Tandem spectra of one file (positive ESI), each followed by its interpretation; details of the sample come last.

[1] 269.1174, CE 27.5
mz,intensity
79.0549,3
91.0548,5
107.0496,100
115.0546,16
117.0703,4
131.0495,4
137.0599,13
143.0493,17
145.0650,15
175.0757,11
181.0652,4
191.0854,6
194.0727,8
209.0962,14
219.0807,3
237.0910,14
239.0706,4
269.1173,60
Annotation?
Composition C17H17O3+; not identified further. Estimated probability 1.00.
Annotated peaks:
91.0548: C7H7+
107.0496: C7H7O+
115.0546: C9H7+
137.0599: C8H9O2+
143.0493: C10H7O+
145.0650: C10H9O+
175.0757: C11H11O2+
191.0854: C15H11+
209.0962: C15H13O+
237.0910: C16H13O2+
269.1173: C17H17O3+ (precursor)

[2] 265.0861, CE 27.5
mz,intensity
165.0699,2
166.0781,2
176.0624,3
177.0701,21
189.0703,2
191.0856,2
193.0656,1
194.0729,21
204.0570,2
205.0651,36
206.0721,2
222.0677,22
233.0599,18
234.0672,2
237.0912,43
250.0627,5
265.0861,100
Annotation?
Composition C17H13O3+; not identified further. Estimated probability 1.00.
Annotated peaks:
165.0699: C13H9+
177.0701: C14H9+
189.0703: C15H9+
191.0856: C15H11+
194.0729: C14H10O+•
205.0651: C15H9O+
222.0677: C15H10O2+•
233.0599: C16H9O2+
237.0912: C16H13O2+
250.0627: C16H10O3+•
265.0861: C17H13O3+ (precursor)

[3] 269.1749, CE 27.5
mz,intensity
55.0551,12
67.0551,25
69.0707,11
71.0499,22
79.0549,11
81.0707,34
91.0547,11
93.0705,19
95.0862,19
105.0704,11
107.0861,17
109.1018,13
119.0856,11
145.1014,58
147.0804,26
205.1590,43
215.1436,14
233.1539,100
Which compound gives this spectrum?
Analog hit: FA 18:2;O3 | [M+H-H2O]+ | delta -42.0470 | -C3H6. 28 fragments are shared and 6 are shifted. Ion formula C15H25O4+. The formula is firmer than the structure.
Annotated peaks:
55.0551: C4H7+
67.0551: C5H7+
69.0707: C5H9+
79.0549: C6H7+
81.0707: C6H9+
91.0547: C7H7+
93.0705: C7H9+
95.0862: C7H11+
105.0704: C8H9+
107.0861: C8H11+
109.1018: C8H13+
119.0856: C9H11+
145.1014: C11H13+
215.1436: C15H19O+
233.1539: C15H21O2+

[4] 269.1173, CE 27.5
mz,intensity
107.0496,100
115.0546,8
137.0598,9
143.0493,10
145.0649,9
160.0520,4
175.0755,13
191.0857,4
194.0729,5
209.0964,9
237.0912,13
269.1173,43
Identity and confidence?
Composition C17H17O3+; not identified further. Estimated probability 1.00.
Annotated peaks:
107.0496: C7H7O+
115.0546: C9H7+
137.0598: C8H9O2+
143.0493: C10H7O+
145.0649: C10H9O+
175.0755: C11H11O2+
209.0964: C15H13O+
237.0912: C16H13O2+
269.1173: C17H17O3+ (precursor)

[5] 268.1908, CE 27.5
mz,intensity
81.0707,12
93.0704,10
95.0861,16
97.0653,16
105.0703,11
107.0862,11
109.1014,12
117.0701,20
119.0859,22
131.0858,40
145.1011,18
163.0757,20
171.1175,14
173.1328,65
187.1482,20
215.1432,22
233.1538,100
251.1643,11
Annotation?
C15H26NO3+; most likely C15H22O3 as [M+NH4]+. No structure assigned. Estimated probability 0.98.
Annotated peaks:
81.0707: C6H9+
93.0704: C7H9+
95.0861: C7H11+
97.0653: C6H9O+
105.0703: C8H9+
107.0862: C8H11+
109.1014: C8H13+
117.0701: C9H9+
119.0859: C9H11+
131.0858: C10H11+
145.1011: C11H13+
171.1175: C13H15+
173.1328: C13H17+
187.1482: C14H19+
215.1432: C15H19O+
233.1538: C15H21O2+
251.1643: C15H23O3+

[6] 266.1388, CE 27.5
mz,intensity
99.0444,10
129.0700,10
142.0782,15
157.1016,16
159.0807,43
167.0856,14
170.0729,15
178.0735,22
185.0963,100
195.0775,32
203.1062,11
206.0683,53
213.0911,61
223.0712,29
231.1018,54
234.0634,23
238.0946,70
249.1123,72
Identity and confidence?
Composition C14H20NO4+; not identified further. Estimated probability 0.99.
Annotated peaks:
99.0444: C5H7O2+
129.0700: C10H9+
142.0782: C11H10+•
157.1016: C12H13+
159.0807: C11H11O+
167.0856: C13H11+
170.0729: C12H10O+•
185.0963: C13H13O+
203.1062: C13H15O2+
213.0911: C14H13O2+
231.1018: C14H15O3+
249.1123: C14H17O4+

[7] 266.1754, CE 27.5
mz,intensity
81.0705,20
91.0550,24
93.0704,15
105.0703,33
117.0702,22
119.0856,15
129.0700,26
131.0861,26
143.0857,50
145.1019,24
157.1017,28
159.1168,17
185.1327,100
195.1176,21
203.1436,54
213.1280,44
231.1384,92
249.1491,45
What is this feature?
C15H24NO3+; most likely C15H20O3 as [M+NH4]+. No structure assigned. Class: Prenol lipids. Estimated probability 0.96.
Annotated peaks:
81.0705: C6H9+
91.0550: C7H7+
93.0704: C7H9+
105.0703: C8H9+
117.0702: C9H9+
119.0856: C9H11+
129.0700: C10H9+
131.0861: C10H11+
143.0857: C11H11+
145.1019: C11H13+
157.1017: C12H13+
159.1168: C12H15+
185.1327: C14H17+
195.1176: C15H15+
203.1436: C14H19O+
213.1280: C15H17O+
231.1384: C15H19O2+
249.1491: C15H21O3+
Candidates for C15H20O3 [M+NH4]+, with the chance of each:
0.28 parthenolide, C=C1C(=O)OC2C1CCC(C)=CCCC1(C)OC21
0.04 C=C1C(=O)OC2CC(C)C(CCC(C)=O)=CCC12
0.68 something else

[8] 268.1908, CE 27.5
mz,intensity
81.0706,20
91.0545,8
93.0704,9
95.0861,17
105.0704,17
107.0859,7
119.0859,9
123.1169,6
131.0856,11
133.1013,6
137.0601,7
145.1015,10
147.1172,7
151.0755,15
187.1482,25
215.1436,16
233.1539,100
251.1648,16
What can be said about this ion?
C15H26NO3+; most likely C15H22O3 as [M+NH4]+. No structure assigned. Class: Prenol lipids. Estimated probability 0.97.
Annotated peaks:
81.0706: C6H9+
91.0545: C7H7+
93.0704: C7H9+
95.0861: C7H11+
105.0704: C8H9+
107.0859: C8H11+
119.0859: C9H11+
123.1169: C9H15+
131.0856: C10H11+
133.1013: C10H13+
137.0601: C8H9O2+
145.1015: C11H13+
147.1172: C11H15+
151.0755: C9H11O2+
187.1482: C14H19+
215.1436: C15H19O+
233.1539: C15H21O2+
251.1648: C15H23O3+

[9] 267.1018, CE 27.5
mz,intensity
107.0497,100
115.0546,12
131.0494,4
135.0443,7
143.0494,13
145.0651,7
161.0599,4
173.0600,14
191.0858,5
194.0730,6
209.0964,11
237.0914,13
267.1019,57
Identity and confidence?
Composition C17H15O3+; not identified further. Estimated probability 1.00.
Annotated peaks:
107.0497: C7H7O+
115.0546: C9H7+
135.0443: C8H7O2+
143.0494: C10H7O+
145.0651: C10H9O+
173.0600: C11H9O2+
191.0858: C15H11+
209.0964: C15H13O+
237.0914: C16H13O2+
267.1019: C17H15O3+ (precursor)

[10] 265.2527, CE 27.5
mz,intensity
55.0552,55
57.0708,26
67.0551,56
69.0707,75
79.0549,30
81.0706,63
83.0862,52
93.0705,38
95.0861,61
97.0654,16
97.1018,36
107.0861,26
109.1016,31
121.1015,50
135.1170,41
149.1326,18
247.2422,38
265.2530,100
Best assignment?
C18H33O+; most likely C18H34O2 as [M+H-H2O]+. No structure assigned. Class: Fatty Acyls. Estimated probability 0.93.
Annotated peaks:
55.0552: C4H7+
57.0708: C4H9+
67.0551: C5H7+
69.0707: C5H9+
79.0549: C6H7+
81.0706: C6H9+
83.0862: C6H11+
93.0705: C7H9+
95.0861: C7H11+
97.0654: C6H9O+
97.1018: C7H13+
107.0861: C8H11+
109.1016: C8H13+
121.1015: C9H13+
135.1170: C10H15+
149.1326: C11H17+
247.2422: C18H31+
265.2530: C18H33O+ (precursor)

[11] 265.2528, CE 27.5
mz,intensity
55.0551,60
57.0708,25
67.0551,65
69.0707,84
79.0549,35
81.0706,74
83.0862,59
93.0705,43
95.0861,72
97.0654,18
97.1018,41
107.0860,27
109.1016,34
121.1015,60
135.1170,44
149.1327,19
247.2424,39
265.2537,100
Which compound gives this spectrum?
C18H33O+; most likely C18H34O2 as [M+H-H2O]+. No structure assigned. Class: Fatty Acyls. Estimated probability 0.93.
Annotated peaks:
55.0551: C4H7+
57.0708: C4H9+
67.0551: C5H7+
69.0707: C5H9+
79.0549: C6H7+
81.0706: C6H9+
83.0862: C6H11+
93.0705: C7H9+
95.0861: C7H11+
97.0654: C6H9O+
97.1018: C7H13+
107.0860: C8H11+
109.1016: C8H13+
121.1015: C9H13+
135.1170: C10H15+
149.1327: C11H17+
247.2424: C18H31+
265.2537: C18H33O+ (precursor)

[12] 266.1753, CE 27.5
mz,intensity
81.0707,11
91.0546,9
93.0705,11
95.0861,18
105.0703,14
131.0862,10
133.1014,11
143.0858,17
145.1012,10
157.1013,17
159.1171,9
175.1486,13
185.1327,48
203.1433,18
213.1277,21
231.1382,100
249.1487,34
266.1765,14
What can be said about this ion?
C15H24NO3+; most likely C15H20O3 as [M+NH4]+. No structure assigned. Class: Prenol lipids. Estimated probability 0.97.
Annotated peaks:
81.0707: C6H9+
91.0546: C7H7+
93.0705: C7H9+
95.0861: C7H11+
105.0703: C8H9+
131.0862: C10H11+
133.1014: C10H13+
143.0858: C11H11+
145.1012: C11H13+
157.1013: C12H13+
159.1171: C12H15+
175.1486: C13H19+
185.1327: C14H17+
203.1433: C14H19O+
213.1277: C15H17O+
231.1382: C15H19O2+
249.1487: C15H21O3+
266.1765: C15H24NO3+ (precursor)

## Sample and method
Source given for the study: Laurus nobilis
Mass spectrometer: Q Exactive
Data set: Reference metabolome of Laurus nobilis, several tissues, redundant spectra removed
